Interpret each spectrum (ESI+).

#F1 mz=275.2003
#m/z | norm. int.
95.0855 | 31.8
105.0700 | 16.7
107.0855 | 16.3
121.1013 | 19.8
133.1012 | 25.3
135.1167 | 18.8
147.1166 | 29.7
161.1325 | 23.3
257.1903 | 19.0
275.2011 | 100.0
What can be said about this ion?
Main product ions: 147.1166 C11H15+, 133.1012 C10H13+, 95.0855 C7H11+. Ion formula C18H27O2+; adduct and structure open. Likely class: Fatty Acyls. Eluted at 6.0 min.

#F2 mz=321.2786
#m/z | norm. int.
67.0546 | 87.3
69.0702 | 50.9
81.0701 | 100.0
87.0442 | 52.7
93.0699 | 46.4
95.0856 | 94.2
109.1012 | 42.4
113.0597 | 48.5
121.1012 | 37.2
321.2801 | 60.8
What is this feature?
Peaks explained: 95.0856 C7H11+, 81.0701 C6H9+. Ion formula C21H37O2+; adduct and structure open. Eluted at 6.1 min.

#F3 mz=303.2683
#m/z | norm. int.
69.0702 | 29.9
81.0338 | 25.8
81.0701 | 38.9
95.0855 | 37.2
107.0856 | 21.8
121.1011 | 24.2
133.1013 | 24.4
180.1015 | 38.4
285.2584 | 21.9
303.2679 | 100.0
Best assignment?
Peaks explained: 95.0855 C7H11+, 81.0701 C6H9+, 81.0338 C5H5O+, 69.0702 C5H9+. Ion formula C21H35O+; adduct and structure open. Eluted at 6.1 min.

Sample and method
Species: Homo sapiens
Mass spectrometer: Q Exactive
Material: feces
Clinical group: rheumatoid arthritis
Time: day 0 of diet
Treatment: Rox diet
Study: Pilot Data - Human Rheumatoid arthritis
